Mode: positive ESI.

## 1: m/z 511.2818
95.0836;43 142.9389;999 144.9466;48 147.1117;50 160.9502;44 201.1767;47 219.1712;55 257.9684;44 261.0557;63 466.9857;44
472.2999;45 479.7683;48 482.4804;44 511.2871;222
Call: Unassigned. Elutes at 725 s.

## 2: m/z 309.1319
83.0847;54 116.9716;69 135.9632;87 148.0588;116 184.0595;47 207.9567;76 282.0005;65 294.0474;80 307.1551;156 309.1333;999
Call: No confident match or formula. Elutes at 789 s.

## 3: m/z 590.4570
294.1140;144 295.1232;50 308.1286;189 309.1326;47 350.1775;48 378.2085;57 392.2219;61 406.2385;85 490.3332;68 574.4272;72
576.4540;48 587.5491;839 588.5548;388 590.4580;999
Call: Not annotated. Elutes at 795 s.

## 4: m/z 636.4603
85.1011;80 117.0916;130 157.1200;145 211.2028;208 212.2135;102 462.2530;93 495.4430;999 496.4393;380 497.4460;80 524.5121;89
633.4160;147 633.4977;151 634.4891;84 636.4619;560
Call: phosphatidylethanolamine; PE 28:0; C33H66NO8P; [M+H]+. Elutes at 710 s.
Peaks: 636.4619 C33H67NO8P+ (precursor); 496.4393 C30H58NO4+; 495.4430 C31H59O4+; 117.0916 C6H13O2+; 85.1011 C6H13+

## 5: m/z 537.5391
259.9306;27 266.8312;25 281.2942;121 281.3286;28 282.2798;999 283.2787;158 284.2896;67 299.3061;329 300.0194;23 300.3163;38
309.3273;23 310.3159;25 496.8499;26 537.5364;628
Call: Likely formula C34H68N2O2 ([M+H]+, ion C34H69N2O2+). Likely class: Fatty Acyls. Elutes at 861 s.
Chance of each structure for C34H68N2O2 [M+H]+: N-[2-(hexadecanoylamino)ethyl]hexadecanamide, CCCCCCCCCCCCCCCC(=O)NCCNC(=O)CCCCCCCCCCCCCCC 0.38; other 0.62
Peaks: 537.5364 C34H69N2O2+ (precursor); 299.3061 C18H39N2O+; 282.2798 C18H36NO+; 281.2942 C18H37N2+

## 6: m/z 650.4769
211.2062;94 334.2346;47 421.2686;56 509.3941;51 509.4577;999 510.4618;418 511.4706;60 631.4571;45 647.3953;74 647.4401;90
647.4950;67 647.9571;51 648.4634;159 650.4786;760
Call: Fragments are those of a phosphatidylethanolamine. Mass fits PE 29:0, C34H68NO8P, as [M+H]+. Sum composition; the individual chains are not resolved. Elutes at 744 s.
Peaks: 650.4786 C34H69NO8P+ (precursor); 511.4706 C32H63O4+; 509.4577 C32H61O4+; 211.2062 C14H27O+

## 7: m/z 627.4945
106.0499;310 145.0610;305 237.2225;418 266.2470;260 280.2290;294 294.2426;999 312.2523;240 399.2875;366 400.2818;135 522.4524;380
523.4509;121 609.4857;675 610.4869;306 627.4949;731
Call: Likely formula C35H66N2O7 ([M+H]+, ion C35H67N2O7+). Likely class: Carboxylic acids and derivatives. Elutes at 742 s.
Chance of each structure for C35H66N2O7 [M+H]+: NAGlySer 14:0/16:0, CCCCCCCCCCCCCC(=O)OC(CCCCCCCC)CCCCCCC(=O)NCC(=O)NC(CO)C(=O)O 0.08; CCCCCCCCCCCCCC(=O)OC(CCCCCCCCCCCCC)CC(=O)NCC(=O)NC(CO)C(=O)O (in silico) 0.04; CC(C)CCCCCCCCCCC(=O)OC(CCCCCCCCCCC(C)C)CC(=O)NCC(=O)NC(CO)C(=O)O (in silico) 0.04; other 0.84
Peaks: 627.4949 C35H67N2O7+ (precursor); 609.4857 C35H65N2O6+ (H2O lost); 523.4509 C31H59N2O4+; 522.4524 C32H60NO4+; 399.2875 C21H39N2O5+; 312.2523 C18H34NO3+; 294.2426 C18H32NO2+; 280.2290 C17H30NO2+; 266.2470 C17H32NO+; 237.2225 C16H29O+; 145.0610 C5H9N2O3+; 106.0499 C3H8NO3+

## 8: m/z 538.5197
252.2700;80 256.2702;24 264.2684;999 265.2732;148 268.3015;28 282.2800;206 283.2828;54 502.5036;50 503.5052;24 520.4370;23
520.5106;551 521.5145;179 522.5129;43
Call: Level 3: Cer 18:1;O2/16:0 | C34H67NO3 | [M+H]+. Elutes at 818 s.
Peaks: 520.5106 C34H66NO2+ (H2O lost); 282.2800 C18H36NO+; 264.2684 C18H34N+; 252.2700 C17H34N+

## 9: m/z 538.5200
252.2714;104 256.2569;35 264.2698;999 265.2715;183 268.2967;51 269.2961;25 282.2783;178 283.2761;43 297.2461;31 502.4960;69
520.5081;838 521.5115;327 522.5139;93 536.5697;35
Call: [M+H]+ of Cer 18:1;O2/16:0, C34H67NO3 (rule-based lipid annotation). Elutes at 819 s.
Peaks: 520.5081 C34H66NO2+ (H2O lost); 502.4960 C34H64NO+ (2 H2O lost); 282.2783 C18H36NO+; 264.2698 C18H34N+

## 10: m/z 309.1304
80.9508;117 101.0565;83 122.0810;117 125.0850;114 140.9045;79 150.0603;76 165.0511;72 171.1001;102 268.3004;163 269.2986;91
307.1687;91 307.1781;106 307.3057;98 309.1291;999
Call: Unassigned. Elutes at 871 s.

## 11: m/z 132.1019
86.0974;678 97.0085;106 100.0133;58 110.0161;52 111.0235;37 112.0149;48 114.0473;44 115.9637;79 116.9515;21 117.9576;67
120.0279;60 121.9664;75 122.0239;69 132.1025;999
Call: Likely formula C6H13NO2 ([M+H]+, ion C6H14NO2+). Likely class: Carboxylic acids and derivatives. Elutes at 824 s.
Chance of each structure for C6H13NO2 [M+H]+: Leucine, CC(C)CC(N)C(=O)O 0.50; Isoleucine, CCC(C)C(N)C(=O)O 0.07; other 0.43
Peaks: 132.1025 C6H14NO2+ (precursor); 86.0974 C5H12N+ (CH2O2 lost)

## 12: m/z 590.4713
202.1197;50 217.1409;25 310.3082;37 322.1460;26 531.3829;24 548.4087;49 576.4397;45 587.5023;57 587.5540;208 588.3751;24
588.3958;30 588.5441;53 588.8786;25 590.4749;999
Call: No annotation. Elutes at 809 s.

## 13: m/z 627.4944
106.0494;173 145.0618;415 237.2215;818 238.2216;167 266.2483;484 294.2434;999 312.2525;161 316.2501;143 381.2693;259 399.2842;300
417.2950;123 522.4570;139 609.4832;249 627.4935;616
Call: Likely formula C35H66N2O7 ([M+H]+, ion C35H67N2O7+). Likely class: Carboxylic acids and derivatives. Elutes at 746 s.
Chance of each structure for C35H66N2O7 [M+H]+: NAGlySer 14:0/16:0, CCCCCCCCCCCCCC(=O)OC(CCCCCCCC)CCCCCCC(=O)NCC(=O)NC(CO)C(=O)O 0.08; CCCCCCCCCCCCCC(=O)OC(CCCCCCCCCCCCC)CC(=O)NCC(=O)NC(CO)C(=O)O (in silico) 0.04; CC(C)CCCCCCCCCCC(=O)OC(CCCCCCCCCCC(C)C)CC(=O)NCC(=O)NC(CO)C(=O)O (in silico) 0.04; other 0.84
Peaks: 627.4935 C35H67N2O7+ (precursor); 609.4832 C35H65N2O6+ (H2O lost); 417.2950 C21H41N2O6+; 399.2842 C21H39N2O5+; 316.2501 C17H34NO4+; 312.2525 C18H34NO3+; 294.2434 C18H32NO2+; 266.2483 C17H32NO+; 237.2215 C16H29O+; 145.0618 C5H9N2O3+; 106.0494 C3H8NO3+

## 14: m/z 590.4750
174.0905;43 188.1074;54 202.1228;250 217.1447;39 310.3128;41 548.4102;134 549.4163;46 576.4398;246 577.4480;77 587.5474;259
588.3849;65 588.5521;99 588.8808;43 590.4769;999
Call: No confident match or formula. Elutes at 824 s.

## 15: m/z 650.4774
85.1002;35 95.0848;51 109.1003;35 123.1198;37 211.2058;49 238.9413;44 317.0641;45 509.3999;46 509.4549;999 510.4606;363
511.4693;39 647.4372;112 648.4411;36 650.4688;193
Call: Lipid: PE 29:0 (C34H68NO8P, [M+H]+). Elutes at 726 s.
Peaks: 509.4549 C32H61O4+; 509.3999 C27H58O6P+; 211.2058 C14H27O+; 95.0848 C7H11+

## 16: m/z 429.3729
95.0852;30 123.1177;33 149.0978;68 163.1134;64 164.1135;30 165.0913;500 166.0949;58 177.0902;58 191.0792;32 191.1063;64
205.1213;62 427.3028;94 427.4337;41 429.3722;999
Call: Ion formula C29H49O2+; adduct and structure open. Elutes at 751 s.
Peaks: 429.3722 C29H49O2+ (precursor); 205.1213 C13H17O2+; 191.1063 C12H15O2+; 177.0902 C11H13O2+; 165.0913 C10H13O2+; 123.1177 C9H15+; 95.0852 C7H11+

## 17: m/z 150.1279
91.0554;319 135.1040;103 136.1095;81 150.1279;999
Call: Ion formula C10H16N+; adduct and structure open. Elutes at 874 s.
Peaks: 150.1279 C10H16N+ (precursor); 135.1040 C9H13N+•; 91.0554 C7H7+ (C3H9N lost)

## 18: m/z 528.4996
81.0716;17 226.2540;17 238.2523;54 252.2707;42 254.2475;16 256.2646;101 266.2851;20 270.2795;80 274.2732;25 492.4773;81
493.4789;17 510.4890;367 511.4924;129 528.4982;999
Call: Likely formula C32H65NO4 ([M+H]+, ion C32H66NO4+). Likely class: Sphingolipids. Elutes at 731 s.
Peaks: 528.4982 C32H66NO4+ (precursor); 510.4890 C32H64NO3+ (H2O lost); 492.4773 C32H62NO2+ (2 H2O lost); 274.2732 C16H36NO2+; 270.2795 C17H36NO+; 266.2851 C18H36N+; 256.2646 C16H34NO+; 254.2475 C16H32NO+; 252.2707 C17H34N+; 238.2523 C16H32N+; 226.2540 C15H32N+

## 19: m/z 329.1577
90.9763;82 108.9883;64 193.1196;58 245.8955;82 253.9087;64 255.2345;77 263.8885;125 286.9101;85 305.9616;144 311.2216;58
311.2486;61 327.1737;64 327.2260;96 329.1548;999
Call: Unassigned. Elutes at 867 s.

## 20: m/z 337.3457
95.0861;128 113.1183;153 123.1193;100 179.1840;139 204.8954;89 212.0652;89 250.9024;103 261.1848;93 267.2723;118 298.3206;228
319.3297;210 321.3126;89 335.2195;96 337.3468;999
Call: Unassigned. Elutes at 709 s.

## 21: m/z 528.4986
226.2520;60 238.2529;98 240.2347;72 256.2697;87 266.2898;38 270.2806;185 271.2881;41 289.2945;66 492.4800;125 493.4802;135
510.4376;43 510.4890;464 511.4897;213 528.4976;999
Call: Likely formula C32H65NO4 ([M+H]+, ion C32H66NO4+). Likely class: Sphingolipids. Elutes at 725 s.
Peaks: 528.4976 C32H66NO4+ (precursor); 510.4890 C32H64NO3+ (H2O lost); 492.4800 C32H62NO2+ (2 H2O lost); 270.2806 C17H36NO+; 238.2529 C16H32N+; 226.2520 C15H32N+

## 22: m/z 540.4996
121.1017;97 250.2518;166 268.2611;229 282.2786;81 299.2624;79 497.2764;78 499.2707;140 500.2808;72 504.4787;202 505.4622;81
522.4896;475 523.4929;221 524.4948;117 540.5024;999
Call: Ion formula C33H66NO4+; adduct and structure open. Elutes at 733 s.
Peaks: 540.5024 C33H66NO4+ (precursor); 522.4896 C33H64NO3+ (H2O lost); 505.4622 C33H61O3+ (H2O + NH3 lost); 504.4787 C33H62NO2+ (2 H2O lost); 282.2786 C18H36NO+; 250.2518 C17H32N+; 121.1017 C9H13+

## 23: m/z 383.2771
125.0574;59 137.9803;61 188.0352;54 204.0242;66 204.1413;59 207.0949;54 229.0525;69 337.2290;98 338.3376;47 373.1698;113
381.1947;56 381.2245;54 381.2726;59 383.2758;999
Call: Unknown. Elutes at 845 s.

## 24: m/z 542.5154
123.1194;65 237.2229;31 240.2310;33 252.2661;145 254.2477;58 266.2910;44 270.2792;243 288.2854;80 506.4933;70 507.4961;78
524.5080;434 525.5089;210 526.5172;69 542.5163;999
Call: Likely formula C33H67NO4 ([M+H]+, ion C33H68NO4+). Likely class: Sphingolipids. Elutes at 746 s.
Peaks: 542.5163 C33H68NO4+ (precursor); 524.5080 C33H66NO3+ (H2O lost); 506.4933 C33H64NO2+ (2 H2O lost); 270.2792 C17H36NO+; 254.2477 C16H32NO+; 240.2310 C15H30NO+; 237.2229 C16H29O+

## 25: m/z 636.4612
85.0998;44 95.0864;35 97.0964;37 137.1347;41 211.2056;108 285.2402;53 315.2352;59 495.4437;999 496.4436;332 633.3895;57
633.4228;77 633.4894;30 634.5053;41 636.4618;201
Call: Level 3: PE 28:0 | C33H66NO8P | [M+H]+. Elutes at 708 s.
Peaks: 636.4618 C33H67NO8P+ (precursor); 495.4437 C31H59O4+; 211.2056 C14H27O+

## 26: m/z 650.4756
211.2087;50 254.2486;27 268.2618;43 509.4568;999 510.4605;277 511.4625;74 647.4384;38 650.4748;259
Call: phosphatidylethanolamine; PE 29:0; C34H68NO8P; [M+H]+. Elutes at 729 s.
Peaks: 650.4748 C34H69NO8P+ (precursor); 509.4568 C32H61O4+; 268.2618 C17H34NO+

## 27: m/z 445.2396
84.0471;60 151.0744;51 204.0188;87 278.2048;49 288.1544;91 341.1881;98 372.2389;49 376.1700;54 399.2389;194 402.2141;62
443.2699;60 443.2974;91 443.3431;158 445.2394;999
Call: Unknown. Elutes at 839 s.

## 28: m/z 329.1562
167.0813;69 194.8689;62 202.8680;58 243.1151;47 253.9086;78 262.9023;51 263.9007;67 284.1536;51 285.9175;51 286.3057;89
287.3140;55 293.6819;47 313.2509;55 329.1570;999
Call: Unknown. Elutes at 828 s.

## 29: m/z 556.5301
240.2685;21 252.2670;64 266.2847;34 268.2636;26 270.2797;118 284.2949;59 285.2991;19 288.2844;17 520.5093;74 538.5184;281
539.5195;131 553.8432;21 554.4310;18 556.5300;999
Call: Likely formula C34H69NO4 ([M+H]+, ion C34H70NO4+). Likely class: Sphingolipids. Elutes at 770 s.
Peaks: 556.5300 C34H70NO4+ (precursor); 538.5184 C34H68NO3+ (H2O lost); 520.5093 C34H66NO2+ (2 H2O lost); 284.2949 C18H38NO+; 270.2797 C17H36NO+; 268.2636 C17H34NO+; 266.2847 C18H36N+; 252.2670 C17H34N+; 240.2685 C16H34N+

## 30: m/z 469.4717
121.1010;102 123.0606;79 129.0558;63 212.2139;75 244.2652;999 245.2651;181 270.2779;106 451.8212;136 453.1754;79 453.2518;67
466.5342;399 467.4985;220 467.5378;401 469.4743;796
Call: No annotation. Elutes at 760 s.

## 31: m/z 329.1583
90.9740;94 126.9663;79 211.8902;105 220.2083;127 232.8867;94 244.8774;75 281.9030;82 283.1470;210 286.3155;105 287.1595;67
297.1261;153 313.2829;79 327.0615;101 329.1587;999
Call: No confident match or formula. Elutes at 865 s.

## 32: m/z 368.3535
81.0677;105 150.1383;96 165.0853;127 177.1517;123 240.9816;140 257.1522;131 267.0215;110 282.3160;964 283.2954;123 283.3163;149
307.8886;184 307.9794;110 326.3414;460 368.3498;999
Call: Ion formula C23H46NO2+; adduct and structure open. Elutes at 741 s.
Peaks: 368.3498 C23H46NO2+ (precursor); 326.3414 C21H44NO+ (C2H2O lost); 282.3160 C19H40N+ (C4H6O2 lost); 177.1517 C12H19N+•

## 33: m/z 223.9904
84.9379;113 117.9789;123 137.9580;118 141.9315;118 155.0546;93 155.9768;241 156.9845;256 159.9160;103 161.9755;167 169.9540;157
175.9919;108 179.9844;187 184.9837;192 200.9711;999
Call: Unassigned. Elutes at 748 s.

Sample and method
Organism or sample type: Mus musculus
Mass spectrometer: maXis
Preparation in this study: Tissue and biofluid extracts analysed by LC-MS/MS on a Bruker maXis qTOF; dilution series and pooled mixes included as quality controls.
Treatment: saline, Streptococcus
Material: cecum
Data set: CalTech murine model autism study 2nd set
